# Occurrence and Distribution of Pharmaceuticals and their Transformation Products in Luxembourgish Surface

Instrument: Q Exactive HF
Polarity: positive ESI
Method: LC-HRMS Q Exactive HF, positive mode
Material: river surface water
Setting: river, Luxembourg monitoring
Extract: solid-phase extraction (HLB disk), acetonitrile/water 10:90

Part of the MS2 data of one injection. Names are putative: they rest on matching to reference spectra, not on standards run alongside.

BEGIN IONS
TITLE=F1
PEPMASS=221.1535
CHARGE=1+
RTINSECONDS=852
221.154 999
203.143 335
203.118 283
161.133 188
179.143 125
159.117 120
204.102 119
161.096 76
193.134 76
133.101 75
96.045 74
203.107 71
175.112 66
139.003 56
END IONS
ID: Ion formula C14H21O2+; adduct and structure open. Confidence 1.00.
Fragment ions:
- 221.154 precursor
- 203.143 C14H19O+ (loss of H2O)
- 179.143 C12H19O+ (loss of C2H2O)
- 175.112 C12H15O+ (loss of C2H6O)
- 161.133 C12H17+ (loss of C2H4O2)
- 161.096 C11H13O+ (loss of C3H8O)
- 159.117 C12H15+ (loss of C2H6O2)
- 133.101 C10H13+ (loss of C4H8O2)

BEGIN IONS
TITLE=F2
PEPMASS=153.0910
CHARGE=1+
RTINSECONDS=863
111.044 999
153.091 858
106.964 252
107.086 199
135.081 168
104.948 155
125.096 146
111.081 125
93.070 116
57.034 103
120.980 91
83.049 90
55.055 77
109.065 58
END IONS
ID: Ion formula C9H13O2+; adduct and structure open. Confidence 0.99.
Fragment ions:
- 153.091 precursor
- 135.081 C9H11O+ (loss of H2O)
- 125.096 C8H13O+ (loss of CO)
- 111.081 C7H11O+ (loss of C2H2O)
- 111.044 C6H7O2+ (loss of C3H6)
- 109.065 C7H9O+ (loss of C2H4O)
- 107.086 C8H11+ (loss of CH2O2)
- 93.070 C7H9+ (loss of C2H4O2)
- 83.049 C5H7O+ (loss of C4H6O)
- 57.034 C3H5O+ (loss of C6H8O)
- 55.055 C4H7+ (loss of C5H6O2)

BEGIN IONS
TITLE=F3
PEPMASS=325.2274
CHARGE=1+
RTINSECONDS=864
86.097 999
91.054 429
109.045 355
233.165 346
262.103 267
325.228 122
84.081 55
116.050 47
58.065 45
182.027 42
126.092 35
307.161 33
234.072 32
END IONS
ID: Denatonium, CC[N+](CC)(CC(=O)Nc1c(C)cccc1C)Cc1ccccc1; C21H29N2O, [M]+. No standard was run. Confidence 0.96.
Chance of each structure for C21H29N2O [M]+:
- Denatonium, CC[N+](CC)(CC(=O)Nc1c(C)cccc1C)Cc1ccccc1, p=96%
- none of these, p=4%
Fragment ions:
- 325.228 precursor
- 233.165 C14H21N2O+ (loss of C7H8)
- 116.050 C8H6N+
- 91.054 C7H7+ benzyl/tropylium
- 86.097 C5H12N+
- 84.081 C5H10N+
- 58.065 C3H8N+

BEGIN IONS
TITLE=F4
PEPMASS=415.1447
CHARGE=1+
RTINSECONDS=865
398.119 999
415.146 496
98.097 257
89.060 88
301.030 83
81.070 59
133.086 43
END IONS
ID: flecainide, O=C(NCC1CCCCN1)c1cc(OCC(F)(F)F)ccc1OCC(F)(F)F; C17H20F6N2O3, [M+H]+. No standard was run. Confidence 0.95.
Chance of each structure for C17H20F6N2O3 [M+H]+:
- flecainide, O=C(NCC1CCCCN1)c1cc(OCC(F)(F)F)ccc1OCC(F)(F)F, p=95%
- none of these, p=5%
Fragment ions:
- 415.146 precursor
- 398.119 C17H18F6NO3+ (loss of NH3)
- 301.030 C11H7F6O3+ (piece *C(=O)c1cc(OCC(F)(F)F)ccc1OCC(F)(F)F)
- 98.097 C6H12N+ (piece *CC1CCCCN1)
- 81.070 C6H9+

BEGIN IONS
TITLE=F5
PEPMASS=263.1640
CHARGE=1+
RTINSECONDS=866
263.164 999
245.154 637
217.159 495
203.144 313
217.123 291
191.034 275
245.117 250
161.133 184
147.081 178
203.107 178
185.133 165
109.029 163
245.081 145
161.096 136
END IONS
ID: Ion formula C16H23O3+; adduct and structure open. Confidence 1.00.
Fragment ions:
- 263.164 precursor
- 245.154 C16H21O2+ (loss of H2O)
- 217.159 C15H21O+ (loss of CH2O2)
- 217.123 C14H17O2+ (loss of C2H6O)
- 203.144 C14H19O+ (loss of C2H4O2)
- 203.107 C13H15O2+ (loss of C3H8O)
- 185.133 C14H17+ (loss of C2H6O3)
- 161.133 C12H17+
- 161.096 C11H13O+
- 147.081 C10H11O+
- 109.029 C6H5O2+

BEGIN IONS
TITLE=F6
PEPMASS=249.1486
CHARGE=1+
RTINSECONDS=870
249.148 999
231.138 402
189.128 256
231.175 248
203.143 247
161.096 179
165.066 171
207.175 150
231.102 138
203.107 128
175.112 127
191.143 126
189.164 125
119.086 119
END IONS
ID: C15H21O3+; most likely C15H20O3 as [M+H]+. No structure assigned. Confidence 0.93.
Fragment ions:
- 249.148 precursor
- 231.138 C15H19O2+ (loss of H2O)
- 203.143 C14H19O+ (loss of CH2O2)
- 203.107 C13H15O2+ (loss of C2H6O)
- 191.143 C13H19O+ (loss of C2H2O2)
- 189.128 C13H17O+ (loss of C2H4O2)
- 175.112 C12H15O+ (loss of C3H6O2)
- 161.096 C11H13O+ (loss of C4H8O2)
- 119.086 C9H11+

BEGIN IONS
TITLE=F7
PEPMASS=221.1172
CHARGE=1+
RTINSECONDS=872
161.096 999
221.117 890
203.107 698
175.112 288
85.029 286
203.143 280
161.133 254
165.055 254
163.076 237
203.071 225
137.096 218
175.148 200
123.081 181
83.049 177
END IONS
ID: Ion formula C13H17O3+; adduct and structure open. Confidence 1.00.
Fragment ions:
- 221.117 precursor
- 203.107 C13H15O2+ (loss of H2O)
- 175.112 C12H15O+ (loss of CH2O2)
- 165.055 C9H9O3+ (loss of C4H8)
- 163.076 C10H11O2+ (loss of C3H6O)
- 161.096 C11H13O+ (loss of C2H4O2)
- 137.096 C9H13O+ (loss of C4H4O2)
- 123.081 C8H11O+ (loss of C5H6O2)
- 85.029 C4H5O2+
- 83.049 C5H7O+

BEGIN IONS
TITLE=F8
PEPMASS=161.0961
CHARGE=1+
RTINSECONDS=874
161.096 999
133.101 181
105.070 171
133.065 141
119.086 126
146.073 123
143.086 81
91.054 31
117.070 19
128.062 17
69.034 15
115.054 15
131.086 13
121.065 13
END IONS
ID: Ion formula C11H13O+; adduct and structure open. Confidence 1.00.
Fragment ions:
- 161.096 precursor
- 146.073 C10H10O+•
- 143.086 C11H11+ (loss of H2O)
- 133.101 C10H13+ (loss of CO)
- 133.065 C9H9O+ (loss of C2H4)
- 131.086 C10H11+ (loss of CH2O)
- 121.065 C8H9O+ (loss of C3H4)
- 119.086 C9H11+ (loss of C2H2O)
- 117.070 C9H9+ (loss of C2H4O)
- 115.054 C9H7+ (loss of C2H6O)
- 105.070 C8H9+ (loss of C3H4O)
- 91.054 C7H7+ (loss of C4H6O)
- 69.034 C4H5O+ (loss of C7H8)

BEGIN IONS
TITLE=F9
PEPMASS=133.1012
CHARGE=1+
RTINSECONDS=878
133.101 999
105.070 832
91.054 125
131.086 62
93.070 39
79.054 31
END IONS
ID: Ion formula C10H13+; adduct and structure open. Confidence 1.00.
Fragment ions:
- 133.101 precursor
- 105.070 C8H9+ (loss of C2H4)
- 93.070 C7H9+ (loss of C3H4)
- 91.054 C7H7+ (loss of C3H6)

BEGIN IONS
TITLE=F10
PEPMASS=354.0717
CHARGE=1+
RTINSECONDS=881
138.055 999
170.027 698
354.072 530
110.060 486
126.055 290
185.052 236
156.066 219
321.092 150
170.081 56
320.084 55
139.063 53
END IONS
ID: Putatively 4'-O-Demethyl pantoprazole sulfide (C15H13F2N3O3S, [M+H]+): COc1c(CSc2nc3ccc(OC(F)F)cc3[nH]2)[nH]ccc1=O.
Fragment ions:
- 354.072 precursor
- 321.092 C15H13F2N3O3+•
- 320.084 C15H12F2N3O3+ (loss of H2S)
- 170.027 C7H8NO2S+ (piece *SCc1[nH]ccc(=O)c1OC)
- 138.055 C7H8NO2+ (piece *Cc1[nH]ccc(=O)c1OC)
- 126.055 C6H8NO2+ (piece *c1[nH]ccc(=O)c1OC)
- 110.060 C6H8NO+

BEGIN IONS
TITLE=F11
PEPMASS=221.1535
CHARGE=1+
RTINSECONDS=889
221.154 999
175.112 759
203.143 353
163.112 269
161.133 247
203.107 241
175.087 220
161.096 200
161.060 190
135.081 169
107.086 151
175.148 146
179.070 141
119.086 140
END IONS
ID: Ion formula C14H21O2+; adduct and structure open. Confidence 1.00.
Fragment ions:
- 221.154 precursor
- 203.143 C14H19O+ (loss of H2O)
- 175.148 C13H19+ (loss of CH2O2)
- 175.112 C12H15O+ (loss of C2H6O)
- 163.112 C11H15O+ (loss of C3H6O)
- 161.133 C12H17+ (loss of C2H4O2)
- 161.096 C11H13O+ (loss of C3H8O)
- 135.081 C9H11O+ (loss of C5H10O)
- 119.086 C9H11+
- 107.086 C8H11+

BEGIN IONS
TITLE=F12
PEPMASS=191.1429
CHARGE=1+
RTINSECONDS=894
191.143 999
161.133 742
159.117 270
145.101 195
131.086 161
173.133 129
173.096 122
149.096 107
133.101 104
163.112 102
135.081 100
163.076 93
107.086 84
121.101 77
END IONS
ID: Ion formula C13H19O+; adduct and structure open. Confidence 1.00.
Fragment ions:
- 191.143 precursor
- 173.133 C13H17+ (loss of H2O)
- 163.112 C11H15O+ (loss of C2H4)
- 161.133 C12H17+ (loss of CH2O)
- 159.117 C12H15+ (loss of CH4O)
- 149.096 C10H13O+ (loss of C3H6)
- 145.101 C11H13+ (loss of C2H6O)
- 135.081 C9H11O+ (loss of C4H8)
- 133.101 C10H13+ (loss of C3H6O)
- 131.086 C10H11+ (loss of C3H8O)
- 121.101 C9H13+ (loss of C4H6O)
- 107.086 C8H11+ (loss of C5H8O)

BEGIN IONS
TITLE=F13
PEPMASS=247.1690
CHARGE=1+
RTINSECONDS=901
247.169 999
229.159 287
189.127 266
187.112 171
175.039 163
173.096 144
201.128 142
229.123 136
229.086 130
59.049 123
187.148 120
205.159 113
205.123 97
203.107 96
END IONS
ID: Ion formula C16H23O2+; adduct and structure open. Confidence 1.00.
Fragment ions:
- 247.169 precursor
- 229.159 C16H21O+ (loss of H2O)
- 205.159 C14H21O+ (loss of C2H2O)
- 205.123 C13H17O2+ (loss of C3H6)
- 203.107 C13H15O2+ (loss of C3H8)
- 201.128 C14H17O+ (loss of C2H6O)
- 189.127 C13H17O+ (loss of C3H6O)
- 187.148 C14H19+ (loss of C2H4O2)
- 187.112 C13H15O+ (loss of C3H8O)
- 173.096 C12H13O+ (loss of C4H10O)
- 59.049 C3H7O+

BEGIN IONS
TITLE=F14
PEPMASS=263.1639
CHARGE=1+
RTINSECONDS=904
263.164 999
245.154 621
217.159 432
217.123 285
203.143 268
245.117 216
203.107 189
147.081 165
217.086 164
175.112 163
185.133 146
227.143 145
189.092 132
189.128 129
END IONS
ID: Ion formula C16H23O3+; adduct and structure open. Confidence 1.00.
Fragment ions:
- 263.164 precursor
- 245.154 C16H21O2+ (loss of H2O)
- 227.143 C16H19O+ (loss of 2 H2O)
- 217.159 C15H21O+ (loss of CH2O2)
- 217.123 C14H17O2+ (loss of C2H6O)
- 203.143 C14H19O+ (loss of C2H4O2)
- 203.107 C13H15O2+ (loss of C3H8O)
- 189.128 C13H17O+ (loss of C3H6O2)
- 189.092 C12H13O2+ (loss of C4H10O)
- 185.133 C14H17+ (loss of C2H6O3)
- 175.112 C12H15O+ (loss of C4H8O2)
- 147.081 C10H11O+

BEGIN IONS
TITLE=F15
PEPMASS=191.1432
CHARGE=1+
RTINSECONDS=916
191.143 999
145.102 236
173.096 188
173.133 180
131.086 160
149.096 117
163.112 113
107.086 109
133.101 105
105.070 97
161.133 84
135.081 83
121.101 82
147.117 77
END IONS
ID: Ion formula C13H19O+; adduct and structure open. Confidence 1.00.
Fragment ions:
- 191.143 precursor
- 173.133 C13H17+ (loss of H2O)
- 163.112 C11H15O+ (loss of C2H4)
- 161.133 C12H17+ (loss of CH2O)
- 149.096 C10H13O+ (loss of C3H6)
- 147.117 C11H15+ (loss of C2H4O)
- 145.102 C11H13+ (loss of C2H6O)
- 135.081 C9H11O+ (loss of C4H8)
- 133.101 C10H13+ (loss of C3H6O)
- 131.086 C10H11+ (loss of C3H8O)
- 121.101 C9H13+ (loss of C4H6O)
- 107.086 C8H11+ (loss of C5H8O)
- 105.070 C8H9+ (loss of C5H10O)

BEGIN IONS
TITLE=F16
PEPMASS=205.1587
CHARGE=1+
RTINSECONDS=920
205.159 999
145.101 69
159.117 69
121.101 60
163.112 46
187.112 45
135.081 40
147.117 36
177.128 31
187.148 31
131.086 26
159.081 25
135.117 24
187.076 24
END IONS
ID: Ion formula C14H21O+; adduct and structure open. Confidence 1.00.
Fragment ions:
- 205.159 precursor
- 187.148 C14H19+ (loss of H2O)
- 177.128 C12H17O+ (loss of C2H4)
- 163.112 C11H15O+ (loss of C3H6)
- 159.117 C12H15+ (loss of C2H6O)
- 147.117 C11H15+ (loss of C3H6O)
- 145.101 C11H13+ (loss of C3H8O)
- 135.117 C10H15+ (loss of C4H6O)
- 135.081 C9H11O+ (loss of C5H10)
- 131.086 C10H11+ (loss of C4H10O)
- 121.101 C9H13+ (loss of C5H8O)

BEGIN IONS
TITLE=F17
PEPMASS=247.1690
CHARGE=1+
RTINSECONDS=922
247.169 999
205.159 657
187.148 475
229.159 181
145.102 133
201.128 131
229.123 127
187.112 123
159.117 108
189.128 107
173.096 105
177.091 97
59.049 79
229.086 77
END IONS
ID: Ion formula C16H23O2+; adduct and structure open. Confidence 1.00.
Fragment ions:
- 247.169 precursor
- 229.159 C16H21O+ (loss of H2O)
- 205.159 C14H21O+ (loss of C2H2O)
- 201.128 C14H17O+ (loss of C2H6O)
- 189.128 C13H17O+ (loss of C3H6O)
- 187.148 C14H19+ (loss of C2H4O2)
- 187.112 C13H15O+ (loss of C3H8O)
- 177.091 C11H13O2+ (loss of C5H10)
- 173.096 C12H13O+ (loss of C4H10O)
- 159.117 C12H15+ (loss of C4H8O2)
- 145.102 C11H13+
- 59.049 C3H7O+

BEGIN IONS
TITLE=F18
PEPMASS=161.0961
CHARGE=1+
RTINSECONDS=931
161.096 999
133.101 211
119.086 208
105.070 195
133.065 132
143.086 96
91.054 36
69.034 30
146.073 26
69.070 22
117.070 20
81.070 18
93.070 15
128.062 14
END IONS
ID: Ion formula C11H13O+; adduct and structure open. Confidence 0.99.
Fragment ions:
- 161.096 precursor
- 146.073 C10H10O+•
- 143.086 C11H11+ (loss of H2O)
- 133.101 C10H13+ (loss of CO)
- 133.065 C9H9O+ (loss of C2H4)
- 119.086 C9H11+ (loss of C2H2O)
- 117.070 C9H9+ (loss of C2H4O)
- 105.070 C8H9+ (loss of C3H4O)
- 93.070 C7H9+ (loss of C4H4O)
- 91.054 C7H7+ (loss of C4H6O)
- 81.070 C6H9+ (loss of C5H4O)
- 69.070 C5H9+ (loss of C6H4O)
- 69.034 C4H5O+ (loss of C7H8)

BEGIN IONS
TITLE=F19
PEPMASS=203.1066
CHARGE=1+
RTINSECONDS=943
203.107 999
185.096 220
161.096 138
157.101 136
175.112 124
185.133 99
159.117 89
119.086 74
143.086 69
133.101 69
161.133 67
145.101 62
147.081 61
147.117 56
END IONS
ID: Ion formula C13H15O2+; adduct and structure open. Confidence 0.98.
Fragment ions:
- 203.107 precursor
- 185.096 C13H13O+ (loss of H2O)
- 175.112 C12H15O+ (loss of CO)
- 161.096 C11H13O+ (loss of C2H2O)
- 159.117 C12H15+ (loss of CO2)
- 157.101 C12H13+ (loss of CH2O2)
- 147.117 C11H15+ (loss of C2O2)
- 147.081 C10H11O+ (loss of C3H4O)
- 145.101 C11H13+ (loss of C2H2O2)
- 143.086 C11H11+ (loss of C2H4O2)
- 133.101 C10H13+ (loss of C3H2O2)
- 119.086 C9H11+ (loss of C4H4O2)

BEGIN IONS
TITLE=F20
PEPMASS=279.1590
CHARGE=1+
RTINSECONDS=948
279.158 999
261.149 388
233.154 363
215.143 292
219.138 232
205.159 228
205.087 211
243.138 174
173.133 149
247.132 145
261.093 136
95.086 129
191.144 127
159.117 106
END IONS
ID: C16H23O4+; most likely C16H22O4 as [M+H]+. No structure assigned. Confidence 0.84.
Fragment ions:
- 279.158 precursor
- 261.149 C16H21O3+ (loss of H2O)
- 247.132 C15H19O3+ (loss of CH4O)
- 243.138 C16H19O2+ (loss of 2 H2O)
- 233.154 C15H21O2+ (loss of CH2O2)
- 219.138 C14H19O2+ (loss of C2H4O2)
- 215.143 C15H19O+ (loss of CH2O2 + H2O)
- 205.159 C14H21O+ (loss of C2H2O3)
- 205.087 C12H13O3+ (loss of C4H10O)
- 191.144 C13H19O+ (loss of C3H4O3)
- 173.133 C13H17+
- 159.117 C12H15+
- 95.086 C7H11+

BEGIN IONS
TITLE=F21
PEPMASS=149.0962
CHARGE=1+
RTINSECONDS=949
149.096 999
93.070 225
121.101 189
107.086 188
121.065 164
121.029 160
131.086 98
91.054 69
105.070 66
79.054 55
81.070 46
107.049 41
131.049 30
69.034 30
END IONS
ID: Ion formula C10H13O+; adduct and structure open. Confidence 1.00.
Fragment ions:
- 149.096 precursor
- 131.086 C10H11+ (loss of H2O)
- 121.101 C9H13+ (loss of CO)
- 121.065 C8H9O+ (loss of C2H4)
- 107.086 C8H11+ (loss of C2H2O)
- 107.049 C7H7O+ (loss of C3H6)
- 105.070 C8H9+ (loss of C2H4O)
- 93.070 C7H9+ (loss of C3H4O)
- 91.054 C7H7+ (loss of C3H6O)
- 81.070 C6H9+ (loss of C4H4O)
- 79.054 C6H7+ (loss of C4H6O)
- 69.034 C4H5O+ (loss of C6H8)

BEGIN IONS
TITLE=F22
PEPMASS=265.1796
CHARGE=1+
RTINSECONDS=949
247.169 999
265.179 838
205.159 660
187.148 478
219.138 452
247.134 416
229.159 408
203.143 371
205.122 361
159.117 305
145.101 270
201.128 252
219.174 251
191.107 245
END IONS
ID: Ion formula C16H25O3+; adduct and structure open. Confidence 0.99.
Fragment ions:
- 265.179 precursor
- 247.169 C16H23O2+ (loss of H2O)
- 229.159 C16H21O+ (loss of 2 H2O)
- 219.174 C15H23O+ (loss of CH2O2)
- 219.138 C14H19O2+ (loss of C2H6O)
- 205.159 C14H21O+ (loss of C2H4O2)
- 205.122 C13H17O2+ (loss of C3H8O)
- 203.143 C14H19O+ (loss of C2H6O2)
- 201.128 C14H17O+ (loss of C2H8O2)
- 191.107 C12H15O2+ (loss of C4H10O)
- 187.148 C14H19+ (loss of C2H6O3)
- 159.117 C12H15+
- 145.101 C11H13+

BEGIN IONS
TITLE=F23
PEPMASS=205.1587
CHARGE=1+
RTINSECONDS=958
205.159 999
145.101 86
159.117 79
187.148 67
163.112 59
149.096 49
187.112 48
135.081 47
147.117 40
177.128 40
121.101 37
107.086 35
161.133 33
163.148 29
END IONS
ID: Ion formula C14H21O+; adduct and structure open. Confidence 1.00.
Fragment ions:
- 205.159 precursor
- 187.148 C14H19+ (loss of H2O)
- 177.128 C12H17O+ (loss of C2H4)
- 163.148 C12H19+ (loss of C2H2O)
- 163.112 C11H15O+ (loss of C3H6)
- 161.133 C12H17+ (loss of C2H4O)
- 159.117 C12H15+ (loss of C2H6O)
- 149.096 C10H13O+ (loss of C4H8)
- 147.117 C11H15+ (loss of C3H6O)
- 145.101 C11H13+ (loss of C3H8O)
- 135.081 C9H11O+ (loss of C5H10)
- 121.101 C9H13+ (loss of C5H8O)
- 107.086 C8H11+ (loss of C6H10O)

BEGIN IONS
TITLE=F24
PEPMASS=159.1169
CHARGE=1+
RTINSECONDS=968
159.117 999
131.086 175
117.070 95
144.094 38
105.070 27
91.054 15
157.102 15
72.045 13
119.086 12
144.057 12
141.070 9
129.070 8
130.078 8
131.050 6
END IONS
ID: Ion formula C12H15+; adduct and structure open. Confidence 1.00.
Fragment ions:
- 159.117 precursor
- 144.094 C11H12+•
- 131.086 C10H11+ (loss of C2H4)
- 129.070 C10H9+ (loss of C2H6)
- 119.086 C9H11+ (loss of C3H4)
- 117.070 C9H9+ (loss of C3H6)
- 105.070 C8H9+ (loss of C4H6)
- 91.054 C7H7+ (loss of C5H8)

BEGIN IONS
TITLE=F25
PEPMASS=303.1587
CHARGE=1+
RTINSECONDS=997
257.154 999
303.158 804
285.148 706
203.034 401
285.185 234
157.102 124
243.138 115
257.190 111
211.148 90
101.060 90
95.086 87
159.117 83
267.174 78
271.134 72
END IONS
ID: Ion formula C18H23O4+; adduct and structure open. Confidence 0.98.
Fragment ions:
- 303.158 precursor
- 285.148 C18H21O3+ (loss of H2O)
- 271.134 C17H19O3+ (loss of CH4O)
- 257.154 C17H21O2+ (loss of CH2O2)
- 243.138 C16H19O2+ (loss of C2H4O2)
- 211.148 C16H19+ (loss of C2H4O4)
- 203.034 C11H7O4+
- 159.117 C12H15+
- 157.102 C12H13+
- 101.060 C5H9O2+
- 95.086 C7H11+

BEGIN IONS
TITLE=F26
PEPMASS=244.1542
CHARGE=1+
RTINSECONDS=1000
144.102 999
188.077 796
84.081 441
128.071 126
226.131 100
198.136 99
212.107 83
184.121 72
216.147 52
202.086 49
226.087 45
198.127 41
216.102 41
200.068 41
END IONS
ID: Ion formula C12H22NO4+; adduct and structure open. Confidence 1.00.
Fragment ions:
- 144.102 C7H14NO2+
- 128.071 C6H10NO2+
- 84.081 C5H10N+

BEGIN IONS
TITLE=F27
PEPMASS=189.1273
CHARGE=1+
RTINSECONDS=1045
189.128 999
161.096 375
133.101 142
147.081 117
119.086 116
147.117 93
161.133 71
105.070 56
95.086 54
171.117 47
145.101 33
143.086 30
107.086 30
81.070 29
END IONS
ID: Ion formula C13H17O+; adduct and structure open. Confidence 1.00.
Fragment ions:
- 189.128 precursor
- 171.117 C13H15+ (loss of H2O)
- 161.133 C12H17+ (loss of CO)
- 161.096 C11H13O+ (loss of C2H4)
- 147.117 C11H15+ (loss of C2H2O)
- 147.081 C10H11O+ (loss of C3H6)
- 145.101 C11H13+ (loss of C2H4O)
- 143.086 C11H11+ (loss of C2H6O)
- 133.101 C10H13+ (loss of C3H4O)
- 119.086 C9H11+ (loss of C4H6O)
- 107.086 C8H11+ (loss of C5H6O)
- 105.070 C8H9+ (loss of C5H8O)
- 95.086 C7H11+ (loss of C6H6O)
- 81.070 C6H9+

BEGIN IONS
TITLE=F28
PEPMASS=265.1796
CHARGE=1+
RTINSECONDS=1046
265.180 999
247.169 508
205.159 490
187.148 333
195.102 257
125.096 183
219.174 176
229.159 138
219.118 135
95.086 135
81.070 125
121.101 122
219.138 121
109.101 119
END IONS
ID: Ion formula C16H25O3+; adduct and structure open. Confidence 0.99.
Fragment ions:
- 265.180 precursor
- 247.169 C16H23O2+ (loss of H2O)
- 229.159 C16H21O+ (loss of 2 H2O)
- 219.174 C15H23O+ (loss of CH2O2)
- 219.138 C14H19O2+ (loss of C2H6O)
- 205.159 C14H21O+ (loss of C2H4O2)
- 195.102 C11H15O3+ (loss of C5H10)
- 187.148 C14H19+ (loss of C2H6O3)
- 125.096 C8H13O+
- 121.101 C9H13+
- 109.101 C8H13+
- 95.086 C7H11+
- 81.070 C6H9+

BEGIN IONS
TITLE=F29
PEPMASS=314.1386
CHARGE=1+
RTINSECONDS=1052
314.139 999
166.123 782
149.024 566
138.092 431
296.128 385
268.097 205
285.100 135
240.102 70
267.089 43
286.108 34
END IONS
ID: 2-[4-(Diethylamino)-2-hydroxybenzoyl]benzoic acid, C18H19NO4, [M+H]+, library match (level 2). SMILES CCN(CC)c1ccc(C(=O)c2ccccc2C(=O)O)c(O)c1.
Fragment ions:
- 314.139 precursor
- 296.128 C18H18NO3+ (loss of H2O)
- 286.108 C16H16NO4+ (loss of C2H4)
- 285.100 C16H15NO4+•
- 268.097 C16H14NO3+ (loss of C2H6O)
- 240.102 C15H14NO2+ (loss of C3H6O2)
- 166.123 C10H16NO+ (piece *c1ccc(N(CC)CC)cc1O)
- 149.024 C8H5O3+ (piece *C(=O)c1ccccc1C(=O)O)
- 138.092 C8H12NO+

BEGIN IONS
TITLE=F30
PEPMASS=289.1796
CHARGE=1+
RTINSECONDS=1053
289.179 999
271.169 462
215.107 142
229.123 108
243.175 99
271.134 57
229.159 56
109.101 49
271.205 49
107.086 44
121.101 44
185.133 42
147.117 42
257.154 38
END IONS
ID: Ion formula C18H25O3+; adduct and structure open. Confidence 0.98.
Fragment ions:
- 289.179 precursor
- 271.169 C18H23O2+ (loss of H2O)
- 257.154 C17H21O2+ (loss of CH4O)
- 243.175 C17H23O+ (loss of CH2O2)
- 229.159 C16H21O+ (loss of C2H4O2)
- 229.123 C15H17O2+ (loss of C3H8O)
- 215.107 C14H15O2+ (loss of C4H10O)
- 185.133 C14H17+
- 147.117 C11H15+
- 121.101 C9H13+
- 109.101 C8H13+
- 107.086 C8H11+

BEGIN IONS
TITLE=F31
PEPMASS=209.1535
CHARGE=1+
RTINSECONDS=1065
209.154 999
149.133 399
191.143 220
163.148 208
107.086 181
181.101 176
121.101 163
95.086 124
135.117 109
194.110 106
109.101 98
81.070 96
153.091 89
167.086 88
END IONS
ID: Ion formula C13H21O2+; adduct and structure open. Confidence 1.00.
Fragment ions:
- 209.154 precursor
- 191.143 C13H19O+ (loss of H2O)
- 163.148 C12H19+ (loss of CH2O2)
- 153.091 C9H13O2+ (loss of C4H8)
- 149.133 C11H17+ (loss of C2H4O2)
- 135.117 C10H15+ (loss of C3H6O2)
- 121.101 C9H13+ (loss of C4H8O2)
- 109.101 C8H13+
- 107.086 C8H11+
- 95.086 C7H11+
- 81.070 C6H9+

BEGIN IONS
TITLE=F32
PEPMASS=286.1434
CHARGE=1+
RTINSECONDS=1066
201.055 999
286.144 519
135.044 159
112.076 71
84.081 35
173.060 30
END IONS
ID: Piperine, C17H19NO3, [M+H]+, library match (level 2). SMILES O=C(C=CC=Cc1ccc2c(c1)OCO2)N1CCCCC1.
Fragment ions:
- 286.144 precursor
- 201.055 C12H9O3+ (piece *C(=O)C=CC=Cc1ccc2c(c1)OCO2)
- 173.060 C11H9O2+ (piece *C=CC=Cc1ccc2c(c1)OCO2)
- 135.044 C8H7O2+
- 112.076 C6H10NO+ (piece *C(=O)N1CCCCC1)
- 84.081 C5H10N+ tetrahydropyridinium (piperidine type)

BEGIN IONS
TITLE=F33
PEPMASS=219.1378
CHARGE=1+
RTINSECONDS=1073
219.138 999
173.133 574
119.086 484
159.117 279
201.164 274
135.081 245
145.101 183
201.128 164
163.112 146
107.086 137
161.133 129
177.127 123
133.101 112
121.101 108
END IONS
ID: Ion formula C14H19O2+; adduct and structure open. Confidence 0.99.
Fragment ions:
- 219.138 precursor
- 201.128 C14H17O+ (loss of H2O)
- 177.127 C12H17O+ (loss of C2H2O)
- 173.133 C13H17+ (loss of CH2O2)
- 163.112 C11H15O+ (loss of C3H4O)
- 161.133 C12H17+ (loss of C2H2O2)
- 159.117 C12H15+ (loss of C2H4O2)
- 145.101 C11H13+ (loss of C3H6O2)
- 135.081 C9H11O+ (loss of C5H8O)
- 133.101 C10H13+ (loss of C4H6O2)
- 121.101 C9H13+ (loss of C5H6O2)
- 119.086 C9H11+
- 107.086 C8H11+
